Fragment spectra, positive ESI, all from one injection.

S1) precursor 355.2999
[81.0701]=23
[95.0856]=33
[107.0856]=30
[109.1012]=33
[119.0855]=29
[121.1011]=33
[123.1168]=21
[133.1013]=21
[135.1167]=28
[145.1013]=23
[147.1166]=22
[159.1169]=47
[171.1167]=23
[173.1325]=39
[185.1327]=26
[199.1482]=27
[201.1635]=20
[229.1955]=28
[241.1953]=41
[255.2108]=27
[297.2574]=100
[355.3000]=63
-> Ion formula C25H39O+; adduct and structure open. Elutes at 504 s.
Fragment ions: 81.0701 = C6H9+ | 95.0856 = C7H11+ | 107.0856 = C8H11+ | 109.1012 = C8H13+ | 119.0855 = C9H11+ | 123.1168 = C9H15+ | 135.1167 = C10H15+ | 145.1013 = C11H13+ | 147.1166 = C11H15+ | 159.1169 = C12H15+ (C13H24O lost) | 171.1167 = C13H15+ (C12H24O lost) | 173.1325 = C13H17+ (C12H22O lost) | 185.1327 = C14H17+ (C11H22O lost) | 199.1482 = C15H19+ (C10H20O lost) | 201.1635 = C15H21+ (C10H18O lost) | 229.1955 = C17H25+ (C8H14O lost) | 241.1953 = C18H25+ (C7H14O lost) | 255.2108 = C19H27+ (C6H12O lost) | 297.2574 = C22H33+ (C3H6O lost) | 355.3000 = C25H39O+ precursor

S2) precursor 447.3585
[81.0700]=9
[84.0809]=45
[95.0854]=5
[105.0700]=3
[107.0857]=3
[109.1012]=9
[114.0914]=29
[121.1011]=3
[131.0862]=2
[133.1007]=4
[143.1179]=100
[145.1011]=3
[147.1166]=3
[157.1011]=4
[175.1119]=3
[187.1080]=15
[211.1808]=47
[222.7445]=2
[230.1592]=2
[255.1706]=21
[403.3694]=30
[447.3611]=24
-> Ion C27H47N2O3+, likely [M+H]+ of C27H46N2O3; structure open. Elutes at 539 s.
Fragment ions: 81.0700 = C6H9+ | 84.0809 = C5H10N+ | 95.0854 = C7H11+ | 109.1012 = C8H13+ | 114.0914 = C6H12NO+ | 143.1179 = C7H15N2O+ | 187.1080 = C8H15N2O3+ | 211.1808 = C12H23N2O+ | 255.1706 = C13H23N2O3+ (C14H24 lost) | 403.3694 = C26H47N2O+ (CO2 lost) | 447.3611 = C27H47N2O3+ precursor

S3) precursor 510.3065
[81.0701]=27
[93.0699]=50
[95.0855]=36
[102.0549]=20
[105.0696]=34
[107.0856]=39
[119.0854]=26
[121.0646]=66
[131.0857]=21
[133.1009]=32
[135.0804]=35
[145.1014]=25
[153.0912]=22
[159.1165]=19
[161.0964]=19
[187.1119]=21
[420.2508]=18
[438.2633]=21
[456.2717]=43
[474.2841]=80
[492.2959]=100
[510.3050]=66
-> Ion formula C27H44NO8+; adduct and structure open. Elutes at 520 s.
Fragment ions: 81.0701 = C6H9+ | 93.0699 = C7H9+ | 95.0855 = C7H11+ | 102.0549 = C4H8NO2+ | 105.0696 = C8H9+ | 107.0856 = C8H11+ | 119.0854 = C9H11+ | 121.0646 = C8H9O+ | 131.0857 = C10H11+ | 135.0804 = C9H11O+ | 145.1014 = C11H13+ | 153.0912 = C9H13O2+ | 159.1165 = C12H15+ | 161.0964 = C11H13O+ | 187.1119 = C13H15O+ | 420.2508 = C24H36O6+• | 438.2633 = C27H36NO4+ (H8O4 lost) | 456.2717 = C24H40O8+• | 474.2841 = C27H40NO6+ (2 H2O lost) | 492.2959 = C27H42NO7+ (H2O lost) | 510.3050 = C27H44NO8+ precursor

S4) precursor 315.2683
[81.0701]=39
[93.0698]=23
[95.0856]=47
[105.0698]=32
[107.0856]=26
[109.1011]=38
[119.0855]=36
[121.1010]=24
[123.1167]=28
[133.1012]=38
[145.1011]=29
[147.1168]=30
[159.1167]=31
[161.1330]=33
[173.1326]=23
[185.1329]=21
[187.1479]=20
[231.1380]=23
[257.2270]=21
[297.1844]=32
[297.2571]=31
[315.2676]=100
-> Ion formula C22H35O+; adduct and structure open. Elutes at 522 s.
Chance of each structure: Ganaxolone, CC(=O)C1CCC2C3CCC4CC(C)(O)CCC4(C)C3CCC12C as [M+H-H2O]+ (0.22) | CC(=O)C1CCC2C3CC=C4CC(C)CCC4(C)C3CCC12C as [M+H]+ (0.19) | CC(=O)C1CCC2C1(C)CCC1C3(C)CCC(O)CC3CCC12C as [M+H-H2O]+ (0.07) | CC=C1CCC2C3CCC4CC(C)(O)CCC4(C)C3CC(O)C12C as [M+H-H2O]+ (0.07) | CC(CO)C1CCC2C3CC=C4CC(O)CCC4(C)C3CCC12C as [M+H-H2O]+ (0.07) | something else (0.38)
Fragment ions: 81.0701 = C6H9+ | 93.0698 = C7H9+ | 95.0856 = C7H11+ | 105.0698 = C8H9+ | 107.0856 = C8H11+ | 109.1011 = C8H13+ | 119.0855 = C9H11+ (C13H24O lost) | 123.1167 = C9H15+ (C13H20O lost) | 145.1011 = C11H13+ (C11H22O lost) | 147.1168 = C11H15+ (C11H20O lost) | 159.1167 = C12H15+ (C10H20O lost) | 161.1330 = C12H17+ (C10H18O lost) | 173.1326 = C13H17+ (C9H18O lost) | 185.1329 = C14H17+ (C8H18O lost) | 187.1479 = C14H19+ (C8H16O lost) | 257.2270 = C19H29+ (C3H6O lost) | 297.2571 = C22H33+ (H2O lost) | 315.2676 = C22H35O+ precursor

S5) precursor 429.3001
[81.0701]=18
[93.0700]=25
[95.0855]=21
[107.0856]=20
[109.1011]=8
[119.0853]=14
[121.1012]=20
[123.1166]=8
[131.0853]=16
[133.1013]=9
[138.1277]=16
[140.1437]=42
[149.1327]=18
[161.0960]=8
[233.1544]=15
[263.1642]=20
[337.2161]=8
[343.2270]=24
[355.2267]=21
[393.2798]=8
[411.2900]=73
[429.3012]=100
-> Ion formula C27H41O4+; adduct and structure open. Elutes at 532 s.
Fragment ions: 81.0701 = C6H9+ | 93.0700 = C7H9+ | 95.0855 = C7H11+ | 107.0856 = C8H11+ | 109.1011 = C8H13+ | 119.0853 = C9H11+ | 123.1166 = C9H15+ | 131.0853 = C10H11+ | 149.1327 = C11H17+ | 161.0960 = C11H13O+ | 233.1544 = C15H21O2+ (C12H20O2 lost) | 263.1642 = C16H23O3+ (C11H18O lost) | 343.2270 = C22H31O3+ (C5H10O lost) | 355.2267 = C23H31O3+ (C4H10O lost) | 393.2798 = C27H37O2+ (2 H2O lost) | 411.2900 = C27H39O3+ (H2O lost) | 429.3012 = C27H41O4+ precursor

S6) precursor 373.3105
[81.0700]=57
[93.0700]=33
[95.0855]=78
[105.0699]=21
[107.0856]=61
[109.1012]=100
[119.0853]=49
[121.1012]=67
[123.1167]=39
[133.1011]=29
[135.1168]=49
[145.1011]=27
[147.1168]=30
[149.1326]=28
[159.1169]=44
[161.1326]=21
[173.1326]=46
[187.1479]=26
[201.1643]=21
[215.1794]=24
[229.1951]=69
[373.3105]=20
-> Ion formula C25H41O2+; adduct and structure open. Elutes at 522 s.
Fragment ions: 81.0700 = C6H9+ | 93.0700 = C7H9+ | 95.0855 = C7H11+ | 105.0699 = C8H9+ | 107.0856 = C8H11+ | 109.1012 = C8H13+ | 119.0853 = C9H11+ | 123.1167 = C9H15+ | 135.1168 = C10H15+ | 145.1011 = C11H13+ | 147.1168 = C11H15+ | 149.1326 = C11H17+ | 159.1169 = C12H15+ | 161.1326 = C12H17+ | 173.1326 = C13H17+ | 187.1479 = C14H19+ (C11H22O2 lost) | 201.1643 = C15H21+ (C10H20O2 lost) | 215.1794 = C16H23+ (C9H18O2 lost) | 229.1951 = C17H25+ (C8H16O2 lost) | 373.3105 = C25H41O2+ precursor

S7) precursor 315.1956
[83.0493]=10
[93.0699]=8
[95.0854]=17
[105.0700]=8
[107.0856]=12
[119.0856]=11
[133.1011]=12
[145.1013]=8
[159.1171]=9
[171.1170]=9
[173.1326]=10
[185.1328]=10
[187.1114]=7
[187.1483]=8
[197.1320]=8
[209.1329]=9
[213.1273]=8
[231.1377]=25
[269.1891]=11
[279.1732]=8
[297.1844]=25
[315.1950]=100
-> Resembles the [M+H-H2O]+ spectrum of 7-hydroxy-10-(hydroxymethyl)-4,8,11,15-tetramethylbicyclo[11.2.0]pentadeca-4,8,14-trien-6-one (CC1=CC(=O)C(O)C(C)=CC(CO)C(C)CC2C=C(C)C2CC1, m/z 301.2162); the precursor differs by +O -H2. That gives C20H27O3+. The scaffold is a hypothesis. Elutes at 519 s.
Fragment ions: 83.0493 = C5H7O+ | 93.0699 = C7H9+ | 95.0854 = C7H11+ | 105.0700 = C8H9+ | 107.0856 = C8H11+ | 119.0856 = C9H11+ (C11H16O3 lost) | 145.1013 = C11H13+ (C9H14O3 lost) | 159.1171 = C12H15+ (C8H12O3 lost) | 171.1170 = C13H15+ (C7H12O3 lost) | 173.1326 = C13H17+ (C7H10O3 lost) | 185.1328 = C14H17+ (C6H10O3 lost) | 187.1114 = C13H15O+ (C7H12O2 lost) | 187.1483 = C14H19+ (C6H8O3 lost) | 209.1329 = C16H17+ (C4H10O3 lost) | 213.1273 = C15H17O+ (C5H10O2 lost) | 269.1891 = C19H25O+ (CH2O2 lost) | 297.1844 = C20H25O2+ (H2O lost) | 315.1950 = C20H27O3+ precursor

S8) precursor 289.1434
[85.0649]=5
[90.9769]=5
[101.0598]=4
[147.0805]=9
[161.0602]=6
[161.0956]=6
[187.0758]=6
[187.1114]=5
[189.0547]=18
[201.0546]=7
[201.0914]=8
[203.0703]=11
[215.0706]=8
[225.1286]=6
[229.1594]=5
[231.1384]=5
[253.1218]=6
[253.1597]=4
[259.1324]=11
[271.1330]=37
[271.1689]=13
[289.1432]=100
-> Ion formula C17H21O4+; adduct and structure open. Elutes at 485 s.
Fragment ions: 85.0649 = C5H9O+ | 101.0598 = C5H9O2+ (C12H12O2 lost) | 147.0805 = C10H11O+ (C7H10O3 lost) | 161.0602 = C10H9O2+ (C7H12O2 lost) | 161.0956 = C11H13O+ (C6H8O3 lost) | 187.0758 = C12H11O2+ (C5H10O2 lost) | 187.1114 = C13H15O+ (C4H6O3 lost) | 189.0547 = C11H9O3+ (C6H12O lost) | 201.0546 = C12H9O3+ (C5H12O lost) | 201.0914 = C13H13O2+ (C4H8O2 lost) | 203.0703 = C12H11O3+ (C5H10O lost) | 215.0706 = C13H11O3+ (C4H10O lost) | 231.1384 = C15H19O2+ (C2H2O2 lost) | 253.1218 = C17H17O2+ (2 H2O lost) | 259.1324 = C16H19O3+ (CH2O lost) | 271.1330 = C17H19O3+ (H2O lost) | 289.1432 = C17H21O4+ precursor

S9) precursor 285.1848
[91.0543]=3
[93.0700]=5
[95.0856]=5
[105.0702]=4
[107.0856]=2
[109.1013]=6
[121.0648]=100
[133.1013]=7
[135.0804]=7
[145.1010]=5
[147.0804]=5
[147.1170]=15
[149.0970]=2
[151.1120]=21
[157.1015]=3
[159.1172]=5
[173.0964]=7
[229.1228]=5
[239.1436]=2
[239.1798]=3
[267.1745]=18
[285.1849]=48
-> [M+H]+ of Androsta-1,4-Dien-3,17-Dione (C19H24O2); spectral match. C12(C)CCC3C(CCC4=CC(=O)C=CC43C)C1CCC2=O. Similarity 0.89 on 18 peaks. Elutes at 503 s.
Fragment ions: 91.0543 = C7H7+ (C12H18O2 lost) | 93.0700 = C7H9+ (C12H16O2 lost) | 95.0856 = C7H11+ (C12H14O2 lost) | 105.0702 = C8H9+ (C11H16O2 lost) | 107.0856 = C8H11+ (C11H14O2 lost) | 109.1013 = C8H13+ (C11H12O2 lost) | 121.0648 = C8H9O+ (C11H16O lost) | 135.0804 = C9H11O+ (C10H14O lost) | 145.1010 = C11H13+ (C8H12O2 lost) | 147.0804 = C10H11O+ (C9H14O lost) | 147.1170 = C11H15+ (C8H10O2 lost) | 151.1120 = C10H15O+ (C9H10O lost) | 159.1172 = C12H15+ (C7H10O2 lost) | 173.0964 = C12H13O+ (C7H12O lost) | 267.1745 = C19H23O+ (H2O lost) | 285.1849 = C19H25O2+ precursor

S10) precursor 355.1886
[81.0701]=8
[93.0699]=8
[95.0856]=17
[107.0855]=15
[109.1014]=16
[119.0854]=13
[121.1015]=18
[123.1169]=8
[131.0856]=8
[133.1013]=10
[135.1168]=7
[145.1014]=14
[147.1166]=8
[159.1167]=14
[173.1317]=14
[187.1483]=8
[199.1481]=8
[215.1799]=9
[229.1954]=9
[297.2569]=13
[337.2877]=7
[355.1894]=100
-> Ion C20H28NaO4+, likely [M+Na]+ of C20H28O4; structure open. Elutes at 524 s.
Chance of each structure for C20H28O4 [M+Na]+: CC(C)(O)c1ccc2c(c1)C(O)CC1C(C)(C(=O)O)CCCC21C (0.06) | CC1CC(O)C2(C)C(C(=O)O)=CCCC2C1(C)CCc1ccoc1 (0.04) | something else (0.90)
Fragment ions: 81.0701 = C6H9+ | 93.0699 = C7H9+ | 95.0856 = C7H11+ | 107.0855 = C8H11+ | 109.1014 = C8H13+ | 119.0854 = C9H11+ | 123.1169 = C9H15+ | 131.0856 = C10H11+ | 135.1168 = C10H15+ | 145.1014 = C11H13+ | 147.1166 = C11H15+ | 159.1167 = C12H15+ (C8H13NaO4 lost) | 173.1317 = C13H17+ (C7H11NaO4 lost) | 187.1483 = C14H19+ (C6H9NaO4 lost) | 199.1481 = C15H19+ (C5H9NaO4 lost) | 215.1799 = C16H23+ (C4H5NaO4 lost) | 229.1954 = C17H25+ (C3H3NaO4 lost) | 355.1894 = C20H28NaO4+ precursor

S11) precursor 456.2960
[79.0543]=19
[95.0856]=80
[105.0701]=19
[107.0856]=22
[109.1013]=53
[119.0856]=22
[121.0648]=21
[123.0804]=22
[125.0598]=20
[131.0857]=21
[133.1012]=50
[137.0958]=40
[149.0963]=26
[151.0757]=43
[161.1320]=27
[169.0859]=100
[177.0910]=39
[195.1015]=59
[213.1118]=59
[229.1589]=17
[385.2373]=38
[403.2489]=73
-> Ion C24H42NO7+, likely [M+NH4]+ of C24H38O7; structure open. Elutes at 526 s.
Fragment ions: 79.0543 = C6H7+ | 95.0856 = C7H11+ | 105.0701 = C8H9+ | 107.0856 = C8H11+ | 109.1013 = C8H13+ | 119.0856 = C9H11+ | 121.0648 = C8H9O+ | 123.0804 = C8H11O+ | 125.0598 = C7H9O2+ | 131.0857 = C10H11+ | 137.0958 = C9H13O+ | 149.0963 = C10H13O+ | 151.0757 = C9H11O2+ | 161.1320 = C12H17+ | 169.0859 = C9H13O3+ | 177.0910 = C11H13O2+ | 195.1015 = C11H15O3+ | 213.1118 = C11H17O4+ | 229.1589 = C16H21O+ | 385.2373 = C24H33O4+ (H9NO3 lost) | 403.2489 = C24H35O5+ (2 H2O + NH3 lost)

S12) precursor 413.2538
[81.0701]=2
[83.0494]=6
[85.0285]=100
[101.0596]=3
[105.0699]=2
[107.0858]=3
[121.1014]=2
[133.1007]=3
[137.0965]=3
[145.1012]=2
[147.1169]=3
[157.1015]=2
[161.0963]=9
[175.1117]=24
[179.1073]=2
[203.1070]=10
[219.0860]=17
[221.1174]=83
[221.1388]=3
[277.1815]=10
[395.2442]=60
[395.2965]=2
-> Tentative composition C22H37O7+. Elutes at 526 s.
Fragment ions: 83.0494 = C5H7O+ | 85.0285 = C4H5O2+ | 161.0963 = C11H13O+ | 175.1117 = C12H15O+ | 203.1070 = C13H15O2+ | 219.0860 = C9H15O6+ (C13H22O lost) | 221.1174 = C13H17O3+ (C9H20O4 lost) | 395.2442 = C22H35O6+ (H2O lost)

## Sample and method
Source given for the study: environmental samples
Acquired on: Q Exactive
Run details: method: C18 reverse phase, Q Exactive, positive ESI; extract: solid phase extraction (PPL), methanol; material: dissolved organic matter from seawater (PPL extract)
Study: Lab ETNP 2017 and 2018
MassIVE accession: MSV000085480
